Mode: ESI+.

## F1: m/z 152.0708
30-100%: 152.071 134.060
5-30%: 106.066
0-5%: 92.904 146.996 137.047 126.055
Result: C8H10NO2+; most likely C8H9NO2 as [M+H]+. No structure assigned. Retention time: 0.3 min.
Peak formulas, by exact mass: m/z 152.071 C8H10NO2+ precursor; m/z 134.060 C8H8NO+ loss of H2O; m/z 126.055 C6H8NO2+ loss of C2H2; m/z 106.066 C7H8N+ loss of CH2O2
Chance of each structure for C8H9NO2 [M+H]+: N-Methylanthranilic Acid, CNc1ccccc1C(=O)O: 0.10; 2-Amino-3-methylbenzoic acid, Cc1cccc(C(=O)O)c1N: 0.07; other: 0.83

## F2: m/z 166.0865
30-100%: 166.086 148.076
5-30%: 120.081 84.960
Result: C9H12NO2+; most likely C9H11NO2 as [M+H]+. No structure assigned. Retention time: 0.3 min.
Peak formulas, by exact mass: m/z 166.086 C9H12NO2+ precursor; m/z 148.076 C9H10NO+ loss of H2O; m/z 120.081 C8H10N+ loss of CH2O2
Chance of each structure for C9H11NO2 [M+H]+: Atrolactamide, CC(O)(C(N)=O)c1ccccc1: 0.14; other: 0.86

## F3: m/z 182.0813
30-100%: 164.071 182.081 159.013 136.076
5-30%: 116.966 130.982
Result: C9H12NO3+; most likely C9H11NO3 as [M+H]+. No structure assigned. Retention time: 0.4 min.
Peak formulas, by exact mass: m/z 182.081 C9H12NO3+ precursor; m/z 164.071 C9H10NO2+ loss of H2O; m/z 136.076 C8H10NO+ loss of CH2O2

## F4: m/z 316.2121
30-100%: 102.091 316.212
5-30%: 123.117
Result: C16H30NO5+; most likely C16H29NO5 as [M+H]+. No structure assigned. Retention time: 2.2 min.
Peak formulas, by exact mass: m/z 316.212 C16H30NO5+ precursor; m/z 123.117 C9H15+; m/z 102.091 C5H12NO+
Chance of each structure for C16H29NO5 [M+H]+: COC(=O)CCC(=O)OCCN1C(C)(C)CC(O)CC1(C)C: 0.11; CC1(C)CC(OC(=O)CCCC(=O)O)CC(C)(C)N1CCO (in silico): 0.03; COC(=O)CCC(=O)OC1CC(C)(C)N(CCO)C(C)(C)C1 (in silico): 0.03; other: 0.83

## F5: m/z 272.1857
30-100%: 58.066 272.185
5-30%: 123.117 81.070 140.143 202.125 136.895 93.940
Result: C14H26NO4+; most likely C14H25NO4 as [M+H]+. No structure assigned. Likely class: Fatty Acyls. Retention time: 2.3 min.
Peak formulas, by exact mass: m/z 272.185 C14H26NO4+ precursor; m/z 140.143 C9H18N+; m/z 123.117 C9H15+; m/z 81.070 C6H9+; m/z 58.066 C3H8N+
Chance of each structure for C14H25NO4 [M+H]+: COC(=O)CCC(=O)OC1CC(C)(C)NC(C)(C)C1: 0.25; CC1(C)CC(OC(=O)CCCC(=O)O)CC(C)(C)N1: 0.23; CC(CC(=O)OC1CC(C)(C)NC(C)(C)C1)C(=O)O: 0.04; other: 0.48

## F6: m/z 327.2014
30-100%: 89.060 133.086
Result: Best structure, with high confidence: heptaethylene glycol, OCCOCCOCCOCCOCCOCCOCCO (C14H30O8, [M+H]+). Retention time: 2.4 min.
Peak formulas, by exact mass: m/z 133.086 C6H13O3+; m/z 89.060 C4H9O2+
Chance of each structure for C14H30O8 [M+H]+: heptaethylene glycol, OCCOCCOCCOCCOCCOCCOCCO: 0.96; other: 0.04

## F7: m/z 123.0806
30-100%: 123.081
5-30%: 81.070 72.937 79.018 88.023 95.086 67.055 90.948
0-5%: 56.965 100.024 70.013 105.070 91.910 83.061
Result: C8H11O+; most likely C8H10O as [M+H]+. No structure assigned. Retention time: 3.5 min.
Peak formulas, by exact mass: m/z 123.081 C8H11O+ precursor; m/z 105.070 C8H9+ loss of H2O; m/z 95.086 C7H11+ loss of CO; m/z 81.070 C6H9+ loss of C2H2O; m/z 79.018 C5H3O+ loss of C3H8; m/z 67.055 C5H7+ loss of C3H4O

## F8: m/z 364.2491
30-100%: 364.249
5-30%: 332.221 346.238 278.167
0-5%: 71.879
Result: Ion formula C21H34NO4+; adduct and structure open. Retention time: 4.1 min.
Peak formulas, by exact mass: m/z 364.249 C21H34NO4+ precursor; m/z 346.238 C21H32NO3+ loss of H2O; m/z 332.221 C20H30NO3+ loss of CH4O; m/z 278.167 C20H22O+•
Chance of each structure for C21H33NO4 [M+H]+: Cardiopetalidine, CCN1CC2(C)CCC(O)C34C5CC6CCC(O)(C5C6O)C(O)(CC23)C14: 0.14; COc1cc2c(cc1OCCCO)CCN1CC(CC(C)C)C(O)CC21: 0.09; CCN1CC2(C)CCC(O)C34C5CC6C(O)CC(O)(C(CC23)C14)C5C6O: 0.04; other: 0.73

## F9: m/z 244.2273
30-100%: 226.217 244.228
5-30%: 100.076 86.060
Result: C14H30NO2+; most likely C14H29NO2 as [M+H]+. No structure assigned. Retention time: 4.3 min.
Peak formulas, by exact mass: m/z 244.228 C14H30NO2+ precursor; m/z 226.217 C14H28NO+ loss of H2O; m/z 100.076 C5H10NO+; m/z 86.060 C4H8NO+

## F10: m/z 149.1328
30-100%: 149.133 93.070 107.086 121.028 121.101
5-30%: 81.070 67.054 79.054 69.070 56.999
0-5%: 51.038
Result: Ion formula C11H17+; adduct and structure open. Retention time: 4.5 min.
Peak formulas, by exact mass: m/z 149.133 C11H17+ precursor; m/z 121.101 C9H13+ loss of C2H4; m/z 107.086 C8H11+ loss of C3H6; m/z 93.070 C7H9+ loss of C4H8; m/z 81.070 C6H9+ loss of C5H8; m/z 79.054 C6H7+ loss of C5H10; m/z 69.070 C5H9+ loss of C6H8; m/z 67.054 C5H7+ loss of C6H10

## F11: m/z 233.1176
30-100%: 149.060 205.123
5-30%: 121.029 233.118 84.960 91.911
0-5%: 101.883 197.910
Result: Ion formula C14H17O3+; adduct and structure open. Retention time: 4.6 min.
Peak formulas, by exact mass: m/z 233.118 C14H17O3+ precursor; m/z 205.123 C13H17O2+ loss of CO; m/z 149.060 C9H9O2+ loss of C5H8O; m/z 121.029 C7H5O2+

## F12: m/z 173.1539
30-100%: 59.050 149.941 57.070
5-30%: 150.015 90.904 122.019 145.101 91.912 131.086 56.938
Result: C10H21O2+; most likely C10H20O2 as [M+H]+. No structure assigned. Retention time: 4.6 min.
Peak formulas, by exact mass: m/z 59.050 C3H7O+; m/z 57.070 C4H9+
Chance of each structure for C10H20O2 [M+H]+: Heptanal propyleneglycol acetal, CCCCCCC1OCC(C)O1: 0.44; other: 0.56

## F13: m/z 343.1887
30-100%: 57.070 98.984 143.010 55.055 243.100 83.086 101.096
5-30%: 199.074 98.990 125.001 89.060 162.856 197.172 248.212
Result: C14H32O7P+; most likely C14H31O7P as [M+H]+. No structure assigned. Retention time: 4.7 min.
Peak formulas, by exact mass: m/z 243.100 C8H20O6P+; m/z 143.010 C2H8O5P+; m/z 125.001 C2H6O4P+; m/z 101.096 C6H13O+; m/z 98.984 H4O4P+; m/z 89.060 C4H9O2+; m/z 83.086 C6H11+; m/z 57.070 C4H9+; m/z 55.055 C4H7+
Chance of each structure for C14H31O7P [M+H]+: bis(2-butoxyethyl) 2-hydroxyethyl phosphate, CCCCOCCOP(=O)(OCCO)OCCOCCCC: 0.30; CCCCOCCOCCOP(=O)(O)OCCOCCCC (in silico): 0.11; other: 0.59

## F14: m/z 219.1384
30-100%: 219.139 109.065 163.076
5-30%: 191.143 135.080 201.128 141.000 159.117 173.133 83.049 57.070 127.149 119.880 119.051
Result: Ion formula C14H19O2+; adduct and structure open. Retention time: 4.8 min.
Peak formulas, by exact mass: m/z 219.139 C14H19O2+ precursor; m/z 201.128 C14H17O+ loss of H2O; m/z 191.143 C13H19O+ loss of CO; m/z 173.133 C13H17+ loss of CH2O2; m/z 163.076 C10H11O2+ loss of C4H8; m/z 159.117 C12H15+ loss of C2H4O2; m/z 135.080 C9H11O+ loss of C5H8O; m/z 109.065 C7H9O+; m/z 83.049 C5H7O+; m/z 57.070 C4H9+

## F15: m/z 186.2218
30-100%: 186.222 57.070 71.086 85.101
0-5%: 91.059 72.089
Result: Ion formula C12H28N+; adduct and structure open. Retention time: 5.0 min.
Peak formulas, by exact mass: m/z 186.222 C12H28N+ precursor; m/z 85.101 C6H13+; m/z 71.086 C5H11+; m/z 57.070 C4H9+

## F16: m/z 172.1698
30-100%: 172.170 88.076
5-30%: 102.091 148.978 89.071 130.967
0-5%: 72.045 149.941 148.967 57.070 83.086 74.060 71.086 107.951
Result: C10H22NO+; most likely C10H21NO as [M+H]+. No structure assigned. Retention time: 5.1 min.
Peak formulas, by exact mass: m/z 172.170 C10H22NO+ precursor; m/z 102.091 C5H12NO+ loss of C5H10; m/z 88.076 C4H10NO+ loss of C6H12; m/z 83.086 C6H11+ loss of C4H11NO; m/z 74.060 C3H8NO+ loss of C7H14; m/z 72.045 C3H6NO+; m/z 71.086 C5H11+; m/z 57.070 C4H9+
Chance of each structure for C10H21NO [M+H]+: Decanamide, CCCCCCCCCC(N)=O: 0.48; other: 0.52

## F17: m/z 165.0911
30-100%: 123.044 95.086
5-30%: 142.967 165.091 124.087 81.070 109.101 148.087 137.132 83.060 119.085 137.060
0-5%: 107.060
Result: Ion formula C10H13O2+; adduct and structure open. Retention time: 5.1 min.
Peak formulas, by exact mass: m/z 165.091 C10H13O2+ precursor; m/z 137.060 C8H9O2+ loss of C2H4; m/z 123.044 C7H7O2+ loss of C3H6; m/z 119.085 C9H11+ loss of CH2O2; m/z 109.101 C8H13+ loss of C2O2; m/z 95.086 C7H11+ loss of C3H2O2; m/z 81.070 C6H9+ loss of C4H4O2

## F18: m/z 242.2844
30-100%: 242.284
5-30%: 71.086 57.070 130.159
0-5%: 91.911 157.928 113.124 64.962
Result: Ion formula C16H36N+; adduct and structure open. Retention time: 5.3 min.
Peak formulas, by exact mass: m/z 242.284 C16H36N+ precursor; m/z 130.159 C8H20N+; m/z 71.086 C5H11+; m/z 57.070 C4H9+

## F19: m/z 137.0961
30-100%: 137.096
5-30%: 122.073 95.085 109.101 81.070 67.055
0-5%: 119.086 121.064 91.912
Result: Ion formula C9H13O+; adduct and structure open. Retention time: 5.3 min.
Peak formulas, by exact mass: m/z 137.096 C9H13O+ precursor; m/z 122.073 C8H10O+•; m/z 121.064 C8H9O+ loss of CH4; m/z 119.086 C9H11+ loss of H2O; m/z 109.101 C8H13+ loss of CO; m/z 95.085 C7H11+ loss of C2H2O; m/z 81.070 C6H9+ loss of C3H4O; m/z 67.055 C5H7+ loss of C4H6O

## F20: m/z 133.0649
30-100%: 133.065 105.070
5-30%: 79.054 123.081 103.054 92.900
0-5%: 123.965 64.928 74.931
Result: Ion formula C9H9O+; adduct and structure open. Likely class: Benzene and substituted derivatives. Retention time: 5.9 min.
Peak formulas, by exact mass: m/z 133.065 C9H9O+ precursor; m/z 105.070 C8H9+ loss of CO; m/z 103.054 C8H7+ loss of CH2O; m/z 79.054 C6H7+ loss of C3H2O

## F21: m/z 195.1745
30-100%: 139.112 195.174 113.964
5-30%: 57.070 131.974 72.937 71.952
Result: C13H23O+; most likely C13H22O as [M+H]+. No structure assigned. Retention time: 6.1 min.
Peak formulas, by exact mass: m/z 195.174 C13H23O+ precursor; m/z 139.112 C9H15O+ loss of C4H8; m/z 57.070 C4H9+

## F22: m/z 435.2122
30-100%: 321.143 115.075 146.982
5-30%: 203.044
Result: C18H37NaO8P+; most likely C18H37O8P as [M+Na]+. No structure assigned. Likely class: Organic phosphoric acids and derivatives. Retention time: 6.2 min.
Peak formulas, by exact mass: m/z 321.143 C12H27NaO6P+; m/z 203.044 C6H13NaO4P+; m/z 146.982 C2H5NaO4P+; m/z 115.075 C6H11O2+
Chance of each structure for C18H37O8P [M+Na]+: bis(2-butoxyethyl) 2-(4-oxobutoxy)ethyl phosphate, CCCCOCCOP(=O)(OCCOCCCC)OCCOCCCC=O: 0.11; CCCCOCCOP(=O)(OCCOCCCC)OCCOC(=O)CCC (in silico): 0.08; CCCCOCCOP(=O)(OCCOCCCC)OCCOC(=O)C(C)C (in silico): 0.03; other: 0.78

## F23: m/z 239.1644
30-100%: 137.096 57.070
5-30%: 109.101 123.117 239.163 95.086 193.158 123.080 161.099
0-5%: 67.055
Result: Ion formula C14H23O3+; adduct and structure open. Retention time: 6.3 min.
Peak formulas, by exact mass: m/z 239.163 C14H23O3+ precursor; m/z 193.158 C13H21O+ loss of CH2O2; m/z 137.096 C9H13O+; m/z 123.117 C9H15+; m/z 123.080 C8H11O+; m/z 109.101 C8H13+; m/z 95.086 C7H11+; m/z 67.055 C5H7+; m/z 57.070 C4H9+

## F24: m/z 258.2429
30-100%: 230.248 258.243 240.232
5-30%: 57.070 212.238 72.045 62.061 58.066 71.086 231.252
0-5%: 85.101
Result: C15H32NO2+; most likely C15H31NO2 as [M+H]+. No structure assigned. Retention time: 6.3 min.
Peak formulas, by exact mass: m/z 258.243 C15H32NO2+ precursor; m/z 240.232 C15H30NO+ loss of H2O; m/z 230.248 C14H32NO+ loss of CO; m/z 212.238 C14H30N+ loss of CH2O2; m/z 85.101 C6H13+; m/z 72.045 C3H6NO+; m/z 71.086 C5H11+; m/z 62.061 C2H8NO+; m/z 58.066 C3H8N+; m/z 57.070 C4H9+
Chance of each structure for C15H31NO2 [M+H]+: CCCCCCCCCCCCN(C=O)CCO (in silico): 0.20; other: 0.80

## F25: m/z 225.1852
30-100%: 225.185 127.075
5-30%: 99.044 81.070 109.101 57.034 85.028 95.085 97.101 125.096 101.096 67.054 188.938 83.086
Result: Ion formula C14H25O2+; adduct and structure open. Retention time: 6.3 min.
Peak formulas, by exact mass: m/z 225.185 C14H25O2+ precursor; m/z 127.075 C7H11O2+ loss of C7H14; m/z 125.096 C8H13O+; m/z 109.101 C8H13+; m/z 101.096 C6H13O+; m/z 99.044 C5H7O2+; m/z 97.101 C7H13+; m/z 95.085 C7H11+; m/z 85.028 C4H5O2+; m/z 83.086 C6H11+; m/z 81.070 C6H9+; m/z 67.054 C5H7+; m/z 57.034 C3H5O+

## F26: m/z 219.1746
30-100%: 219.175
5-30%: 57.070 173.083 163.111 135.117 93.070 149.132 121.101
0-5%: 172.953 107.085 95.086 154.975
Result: Ion formula C15H23O+; adduct and structure open. Retention time: 6.3 min.
Peak formulas, by exact mass: m/z 219.175 C15H23O+ precursor; m/z 163.111 C11H15O+ loss of C4H8; m/z 149.132 C11H17+ loss of C4H6O; m/z 135.117 C10H15+ loss of C5H8O; m/z 121.101 C9H13+ loss of C6H10O; m/z 107.085 C8H11+; m/z 95.086 C7H11+; m/z 93.070 C7H9+; m/z 57.070 C4H9+
Chance of each structure: 3,5-Di-tert-butylbenzaldehyde, CC(C)(C)c1cc(C=O)cc(C(C)(C)C)c1 as [M+H]+: 0.30; 3,5-Di-tert-butyl-4-hydroxybenzyl alcohol, CC(C)(C)c1cc(CO)cc(C(C)(C)C)c1O as [M+H-H2O]+: 0.09; C=C1C=C(C(C)(C)C)C(=O)C(C(C)(C)C)=C1 as [M+H]+: 0.05; other: 0.56

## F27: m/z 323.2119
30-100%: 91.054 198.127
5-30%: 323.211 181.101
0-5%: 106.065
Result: C21H27N2O+; most likely C21H26N2O as [M+H]+. No structure assigned. Retention time: 6.4 min.
Peak formulas, by exact mass: m/z 323.211 C21H27N2O+ precursor; m/z 198.127 C14H16N+; m/z 181.101 C14H13+; m/z 106.065 C7H8N+; m/z 91.054 C7H7+
Chance of each structure for C21H26N2O [M+H]+: 3-Cyclohexyl-1,1-dibenzylurea, O=C(NC1CCCCC1)N(Cc1ccccc1)Cc1ccccc1: 0.35; other: 0.65

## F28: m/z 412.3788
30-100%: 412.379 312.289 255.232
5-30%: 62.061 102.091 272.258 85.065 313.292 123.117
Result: C25H50NO3+; most likely C25H49NO3 as [M+H]+. No structure assigned. Retention time: 6.4 min.
Peak formulas, by exact mass: m/z 412.379 C25H50NO3+ precursor; m/z 312.289 C19H38NO2+; m/z 272.258 C16H34NO2+; m/z 255.232 C16H31O2+; m/z 123.117 C9H15+; m/z 102.091 C5H12NO+; m/z 85.065 C5H9O+; m/z 62.061 C2H8NO+
Chance of each structure for C25H49NO3 [M+H]+: CCCCCCCCCCCCCC(=O)OCCN1C(C)(C)CC(O)CC1(C)C (in silico): 0.18; other: 0.82

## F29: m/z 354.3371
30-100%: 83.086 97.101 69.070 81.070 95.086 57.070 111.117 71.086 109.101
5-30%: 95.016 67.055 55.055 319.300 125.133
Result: Ion formula C22H44NO2+; adduct and structure open. Retention time: 6.6 min.
Peak formulas, by exact mass: m/z 319.300 C22H39O+ loss of H2O + NH3; m/z 125.133 C9H17+; m/z 111.117 C8H15+; m/z 109.101 C8H13+; m/z 97.101 C7H13+; m/z 95.086 C7H11+; m/z 83.086 C6H11+; m/z 81.070 C6H9+; m/z 71.086 C5H11+; m/z 69.070 C5H9+; m/z 67.055 C5H7+; m/z 57.070 C4H9+; m/z 55.055 C4H7+

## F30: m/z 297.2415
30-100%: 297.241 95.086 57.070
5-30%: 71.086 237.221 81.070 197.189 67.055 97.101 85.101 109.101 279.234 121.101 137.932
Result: Ion formula C18H33O3+; adduct and structure open. Retention time: 6.8 min.
Peak formulas, by exact mass: m/z 297.241 C18H33O3+ precursor; m/z 237.221 C16H29O+ loss of C2H4O2; m/z 197.189 C13H25O+; m/z 121.101 C9H13+; m/z 109.101 C8H13+; m/z 97.101 C7H13+; m/z 95.086 C7H11+; m/z 85.101 C6H13+; m/z 81.070 C6H9+; m/z 71.086 C5H11+; m/z 67.055 C5H7+; m/z 57.070 C4H9+

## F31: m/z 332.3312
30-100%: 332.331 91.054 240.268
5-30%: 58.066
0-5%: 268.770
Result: Benzyl-dimethyl-tetradecylammonium, CCCCCCCCCCCCCC[N+](C)(C)Cc1ccccc1 or a close isomer (C23H42N, [M]+). Retention time: 6.9 min.
Peak formulas, by exact mass: m/z 332.331 C23H42N+ precursor; m/z 240.268 C16H34N+ loss of C7H8; m/z 91.054 C7H7+; m/z 58.066 C3H8N+
Chance of each structure for C23H42N [M]+: Benzyl-dimethyl-tetradecylammonium, CCCCCCCCCCCCCC[N+](C)(C)Cc1ccccc1: 0.96; other: 0.04

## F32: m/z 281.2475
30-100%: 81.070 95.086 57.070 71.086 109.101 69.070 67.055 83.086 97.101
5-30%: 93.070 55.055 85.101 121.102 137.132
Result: Ion formula C18H33O2+; adduct and structure open. Retention time: 6.9 min.
Peak formulas, by exact mass: m/z 137.132 C10H17+; m/z 121.102 C9H13+; m/z 109.101 C8H13+; m/z 97.101 C7H13+; m/z 95.086 C7H11+; m/z 93.070 C7H9+; m/z 85.101 C6H13+; m/z 83.086 C6H11+; m/z 81.070 C6H9+; m/z 71.086 C5H11+; m/z 69.070 C5H9+; m/z 67.055 C5H7+; m/z 57.070 C4H9+; m/z 55.055 C4H7+
Chance of each structure for C18H34O3 [M+H-H2O]+: 10-Oxooctadecanoic acid, CCCCCCCCC(=O)CCCCCCCCC(=O)O: 0.30; FA 18:1+1O, CCCCCCCCC1OC1CCCCCCCC(=O)O: 0.03; other: 0.67

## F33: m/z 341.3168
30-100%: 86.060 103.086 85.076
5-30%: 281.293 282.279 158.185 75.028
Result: C20H41N2O2+; most likely C20H40N2O2 as [M+H]+. No structure assigned. Retention time: 7.1 min.
Peak formulas, by exact mass: m/z 282.279 C18H36NO+ loss of C2H5NO; m/z 103.086 C4H11N2O+; m/z 86.060 C4H8NO+; m/z 85.076 C4H9N2+
Chance of each structure for C20H40N2O2 [M+H]+: CCCCCCCCCCCCCCCC(=O)NCCNC(C)=O (in silico): 0.20; other: 0.80

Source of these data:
Instrument: Q Exactive
Method: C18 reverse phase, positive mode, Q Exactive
Run type: blank
Project: ONR Primary - plasma
